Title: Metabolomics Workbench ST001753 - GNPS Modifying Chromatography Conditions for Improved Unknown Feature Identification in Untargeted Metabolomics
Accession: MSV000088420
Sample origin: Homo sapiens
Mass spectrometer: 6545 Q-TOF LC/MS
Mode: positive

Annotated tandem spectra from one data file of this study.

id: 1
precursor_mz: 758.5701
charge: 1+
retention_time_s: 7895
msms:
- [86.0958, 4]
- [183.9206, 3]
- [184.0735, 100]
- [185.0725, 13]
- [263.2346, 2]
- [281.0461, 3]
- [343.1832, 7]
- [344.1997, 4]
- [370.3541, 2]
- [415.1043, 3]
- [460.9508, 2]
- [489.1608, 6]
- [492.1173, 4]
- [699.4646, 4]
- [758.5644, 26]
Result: Lipid: PC 34:2 (C42H80NO8P, [M+H]+).
Peaks: m/z 184.0735 C5H15NO4P+; m/z 758.5644 C42H81NO8P+ (precursor)

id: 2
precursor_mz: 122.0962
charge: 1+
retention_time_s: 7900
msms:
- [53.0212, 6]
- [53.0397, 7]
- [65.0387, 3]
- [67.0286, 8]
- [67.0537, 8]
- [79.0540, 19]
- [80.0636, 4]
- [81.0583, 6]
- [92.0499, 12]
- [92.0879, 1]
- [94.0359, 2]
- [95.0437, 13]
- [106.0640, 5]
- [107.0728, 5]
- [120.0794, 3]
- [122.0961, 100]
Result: C8H12N+; most likely C8H11N as [M+H]+. No structure assigned. Class: Pyridines and derivatives. Estimated probability 0.97.
Peaks: m/z 53.0397 C4H5+; m/z 65.0387 C5H5+; m/z 67.0537 C5H7+; m/z 79.0540 C6H7+; m/z 92.0499 C6H6N+; m/z 106.0640 C7H8N+; m/z 122.0961 C8H12N+ (precursor)
Chance of each structure for C8H11N [M+H]+: 2,4,6-Trimethylpyridine, Cc1cc(C)nc(C)c1 (0.29); 5-Ethyl-2-methylpyridine, CCc1ccc(C)nc1 (0.12); N,N-Dimethylaniline, CN(C)c1ccccc1 (0.08); other (0.51)

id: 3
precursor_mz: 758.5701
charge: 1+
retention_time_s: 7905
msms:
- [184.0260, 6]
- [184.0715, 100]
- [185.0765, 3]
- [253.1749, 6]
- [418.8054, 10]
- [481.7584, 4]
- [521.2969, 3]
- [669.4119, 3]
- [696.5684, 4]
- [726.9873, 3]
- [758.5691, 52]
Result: PC 34:2, C42H80NO8P, [M+H]+; phosphatidylcholine by its class-specific fragments.
Peaks: m/z 184.0715 C5H15NO4P+; m/z 696.5684 C41H79NO5P+; m/z 758.5691 C42H81NO8P+ (precursor)

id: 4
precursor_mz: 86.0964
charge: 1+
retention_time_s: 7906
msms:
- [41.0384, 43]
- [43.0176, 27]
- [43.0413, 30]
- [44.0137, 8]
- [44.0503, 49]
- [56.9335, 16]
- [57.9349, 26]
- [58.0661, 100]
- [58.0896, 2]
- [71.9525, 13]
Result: C5H12N+; most likely C5H11N as [M+H]+. No structure assigned. Estimated probability 0.94.
Peaks: m/z 41.0384 C3H5+; m/z 44.0503 C2H6N+; m/z 58.0661 C3H8N+

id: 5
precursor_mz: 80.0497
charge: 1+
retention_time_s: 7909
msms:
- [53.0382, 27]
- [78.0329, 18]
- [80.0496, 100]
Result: Ion formula C5H6N+; adduct and structure open. Estimated probability 0.99.
Peaks: m/z 53.0382 C4H5+; m/z 80.0496 C5H6N+ (precursor)

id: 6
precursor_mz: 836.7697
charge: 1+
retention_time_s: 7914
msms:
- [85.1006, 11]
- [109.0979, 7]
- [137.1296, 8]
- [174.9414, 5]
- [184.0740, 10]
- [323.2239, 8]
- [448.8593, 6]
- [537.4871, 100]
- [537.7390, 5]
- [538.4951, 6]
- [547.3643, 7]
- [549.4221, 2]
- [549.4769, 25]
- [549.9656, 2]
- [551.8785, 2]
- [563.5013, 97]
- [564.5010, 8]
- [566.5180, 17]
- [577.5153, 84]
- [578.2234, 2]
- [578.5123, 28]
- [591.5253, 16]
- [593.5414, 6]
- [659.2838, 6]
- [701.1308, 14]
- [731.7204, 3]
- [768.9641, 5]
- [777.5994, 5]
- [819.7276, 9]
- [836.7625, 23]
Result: Ion formula C52H102NO6+; adduct and structure open. Class: Glycerolipids. Estimated probability 0.99.
Peaks: m/z 85.1006 C6H13+; m/z 184.0740 C12H10NO+; m/z 537.4871 C34H65O4+; m/z 563.5013 C36H67O4+; m/z 564.5010 C35H66NO4+; m/z 577.5153 C37H69O4+; m/z 578.5123 C36H68NO4+; m/z 836.7625 C52H102NO6+ (precursor)

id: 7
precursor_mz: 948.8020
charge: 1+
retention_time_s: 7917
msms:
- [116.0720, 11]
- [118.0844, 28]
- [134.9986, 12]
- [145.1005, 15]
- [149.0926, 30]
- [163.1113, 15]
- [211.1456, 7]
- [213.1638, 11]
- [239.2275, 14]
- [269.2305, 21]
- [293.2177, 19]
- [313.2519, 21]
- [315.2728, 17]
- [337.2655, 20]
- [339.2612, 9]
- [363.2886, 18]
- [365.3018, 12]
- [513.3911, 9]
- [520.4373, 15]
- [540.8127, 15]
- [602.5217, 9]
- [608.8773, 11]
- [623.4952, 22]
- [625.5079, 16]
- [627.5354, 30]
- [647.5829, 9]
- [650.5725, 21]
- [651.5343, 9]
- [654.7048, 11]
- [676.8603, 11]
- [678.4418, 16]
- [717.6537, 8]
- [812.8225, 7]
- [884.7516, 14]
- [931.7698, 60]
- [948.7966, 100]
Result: Ion formula C61H106NO6+; adduct and structure open. Class: Glycerolipids. Estimated probability 0.94.
Peaks: m/z 145.1005 C11H13+; m/z 163.1113 C11H15O+; m/z 213.1638 C16H21+; m/z 313.2519 C22H33O+; m/z 363.2886 C23H39O3+; m/z 365.3018 C23H41O3+; m/z 513.3911 C33H53O4+; m/z 627.5354 C41H71O4+; m/z 650.5725 C40H76NO5+; m/z 651.5343 C43H71O4+; m/z 717.6537 C50H85O2+; m/z 884.7516 C59H98NO4+; m/z 931.7698 C61H103O6+; m/z 948.7966 C61H106NO6+ (precursor)

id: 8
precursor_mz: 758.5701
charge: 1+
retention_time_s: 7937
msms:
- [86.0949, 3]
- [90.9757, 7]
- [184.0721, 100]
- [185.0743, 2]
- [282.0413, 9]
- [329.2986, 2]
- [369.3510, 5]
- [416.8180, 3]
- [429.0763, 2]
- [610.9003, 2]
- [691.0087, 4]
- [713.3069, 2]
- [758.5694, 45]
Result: [M+H]+ of PC 34:2, C42H80NO8P (rule-based lipid annotation). Only the total of carbons and double bonds is known.
Peaks: m/z 184.0721 C5H15NO4P+; m/z 369.3510 C27H45+; m/z 758.5694 C42H81NO8P+ (precursor)

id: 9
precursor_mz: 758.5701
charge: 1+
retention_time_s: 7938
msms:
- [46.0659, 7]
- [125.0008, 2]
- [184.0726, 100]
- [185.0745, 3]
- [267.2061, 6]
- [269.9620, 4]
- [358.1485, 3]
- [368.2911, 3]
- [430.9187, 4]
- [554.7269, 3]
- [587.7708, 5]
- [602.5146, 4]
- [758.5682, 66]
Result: Level 3: PC 34:2 | C42H80NO8P | [M+H]+.
Peaks: m/z 46.0659 C2H8N+; m/z 184.0726 C5H15NO4P+; m/z 267.2061 C13H32O3P+; m/z 602.5146 C38H68NO4+; m/z 758.5682 C42H81NO8P+ (precursor)

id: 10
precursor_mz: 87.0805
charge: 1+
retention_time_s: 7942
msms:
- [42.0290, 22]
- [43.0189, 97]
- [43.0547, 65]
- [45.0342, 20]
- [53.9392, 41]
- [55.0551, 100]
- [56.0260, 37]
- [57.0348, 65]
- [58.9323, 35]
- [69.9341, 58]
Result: C5H11O+; most likely C5H10O as [M+H]+. No structure assigned. Estimated probability 0.97.
Peaks: m/z 43.0189 C2H3O+; m/z 43.0547 C3H7+; m/z 45.0342 C2H5O+; m/z 55.0551 C4H7+
Chance of each structure for C5H10O [M+H]+: 3-Pentanone, CCC(=O)CC (0.13); 2-Pentanone, CCCC(C)=O (0.05); 2-methylbutanal, CCC(C)C=O (0.03); Methyl isopropyl ketone, CC(=O)C(C)C (0.03); other (0.76)

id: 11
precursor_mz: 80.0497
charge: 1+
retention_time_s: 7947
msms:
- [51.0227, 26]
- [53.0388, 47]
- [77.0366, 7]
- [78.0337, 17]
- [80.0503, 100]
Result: Ion formula C5H6N+; adduct and structure open. Class: Pyridines and derivatives. Estimated probability 1.00.
Peaks: m/z 51.0227 C4H3+; m/z 53.0388 C4H5+; m/z 80.0503 C5H6N+ (precursor)

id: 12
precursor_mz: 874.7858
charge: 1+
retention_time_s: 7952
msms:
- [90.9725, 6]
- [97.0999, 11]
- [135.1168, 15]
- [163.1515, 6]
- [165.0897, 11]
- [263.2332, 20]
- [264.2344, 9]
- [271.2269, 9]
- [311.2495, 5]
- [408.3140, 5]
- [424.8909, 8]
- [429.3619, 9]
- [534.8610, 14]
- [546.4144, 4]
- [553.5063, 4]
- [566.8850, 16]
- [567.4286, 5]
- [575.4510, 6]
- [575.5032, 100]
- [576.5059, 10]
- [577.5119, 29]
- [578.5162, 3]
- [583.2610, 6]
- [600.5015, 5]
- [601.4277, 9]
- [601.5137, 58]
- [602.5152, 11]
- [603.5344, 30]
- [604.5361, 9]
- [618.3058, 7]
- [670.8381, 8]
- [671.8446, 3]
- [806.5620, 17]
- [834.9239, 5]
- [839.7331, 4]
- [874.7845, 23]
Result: Level 3: TG 52:3 | C55H100O6 | [M+NH4]+. Sum composition; the individual chains are not resolved.
Peaks: m/z 97.0999 C7H13+; m/z 135.1168 C10H15+; m/z 165.0897 C10H13O2+; m/z 271.2269 C16H31O3+; m/z 575.5032 C37H67O4+; m/z 601.5137 C39H69O4+; m/z 603.5344 C39H71O4+; m/z 874.7845 C55H104NO6+ (precursor)

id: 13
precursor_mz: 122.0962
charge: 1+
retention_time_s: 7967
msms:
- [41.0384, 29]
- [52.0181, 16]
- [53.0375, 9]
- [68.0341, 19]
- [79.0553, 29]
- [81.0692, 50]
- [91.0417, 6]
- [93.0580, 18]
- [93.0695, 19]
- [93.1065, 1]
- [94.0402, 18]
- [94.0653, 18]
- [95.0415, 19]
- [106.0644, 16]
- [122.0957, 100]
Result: Ion formula C8H12N+; adduct and structure open. Estimated probability 0.99.
Peaks: m/z 41.0384 C3H5+; m/z 52.0181 C3H2N+; m/z 53.0375 C4H5+; m/z 79.0553 C6H7+; m/z 81.0692 C6H9+; m/z 93.0695 C7H9+; m/z 94.0653 C6H8N+; m/z 106.0644 C7H8N+; m/z 122.0957 C8H12N+ (precursor)

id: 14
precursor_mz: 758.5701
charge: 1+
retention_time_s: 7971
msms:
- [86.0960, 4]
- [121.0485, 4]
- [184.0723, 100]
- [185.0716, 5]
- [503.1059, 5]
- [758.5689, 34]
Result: Level 3: PC 34:2 | C42H80NO8P | [M+H]+.
Peaks: m/z 121.0485 C4H9O4+; m/z 184.0723 C5H15NO4P+; m/z 758.5689 C42H81NO8P+ (precursor)

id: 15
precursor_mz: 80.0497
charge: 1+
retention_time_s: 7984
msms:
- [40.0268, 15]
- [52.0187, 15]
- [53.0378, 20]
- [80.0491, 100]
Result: C5H6N+; most likely C5H5N as [M+H]+. No structure assigned. Estimated probability 0.96.
Peaks: m/z 52.0187 C3H2N+; m/z 53.0378 C4H5+; m/z 80.0491 C5H6N+ (precursor)
Chance of each structure for C5H5N [M+H]+: Pyridine, c1ccncc1 (0.26); bicyclo[1.1.0]butane-1-carbonitrile, N#CC12CC1C2 (0.05); other (0.69)

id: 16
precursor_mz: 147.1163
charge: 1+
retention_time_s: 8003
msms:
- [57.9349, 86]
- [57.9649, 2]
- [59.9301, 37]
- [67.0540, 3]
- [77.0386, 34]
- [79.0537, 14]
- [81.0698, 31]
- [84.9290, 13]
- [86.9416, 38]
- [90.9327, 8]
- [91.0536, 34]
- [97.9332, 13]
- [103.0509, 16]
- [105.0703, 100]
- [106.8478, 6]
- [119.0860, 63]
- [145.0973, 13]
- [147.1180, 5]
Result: Ion formula C11H15+; adduct and structure open. Estimated probability 0.96.
Peaks: m/z 77.0386 C6H5+; m/z 79.0537 C6H7+; m/z 81.0698 C6H9+; m/z 91.0536 C7H7+; m/z 105.0703 C8H9+; m/z 119.0860 C9H11+; m/z 147.1180 C11H15+ (precursor)

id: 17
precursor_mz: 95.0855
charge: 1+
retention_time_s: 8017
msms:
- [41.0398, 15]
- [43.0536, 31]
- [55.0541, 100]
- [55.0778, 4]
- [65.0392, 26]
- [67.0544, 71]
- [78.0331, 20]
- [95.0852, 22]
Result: Ion formula C7H11+; adduct and structure open. Estimated probability 0.92.
Peaks: m/z 43.0536 C3H7+; m/z 55.0541 C4H7+; m/z 65.0392 C5H5+; m/z 67.0544 C5H7+; m/z 95.0852 C7H11+ (precursor)

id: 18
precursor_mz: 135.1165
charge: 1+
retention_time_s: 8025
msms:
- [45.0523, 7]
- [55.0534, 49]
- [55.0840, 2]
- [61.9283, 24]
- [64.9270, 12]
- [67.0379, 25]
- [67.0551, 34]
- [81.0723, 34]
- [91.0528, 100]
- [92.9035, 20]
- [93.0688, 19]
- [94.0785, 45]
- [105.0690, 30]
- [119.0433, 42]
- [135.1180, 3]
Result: Ion formula C10H15+; adduct and structure open. Estimated probability 0.92.
Peaks: m/z 55.0534 C4H7+; m/z 67.0551 C5H7+; m/z 91.0528 C7H7+; m/z 93.0688 C7H9+; m/z 105.0690 C8H9+; m/z 135.1180 C10H15+ (precursor)
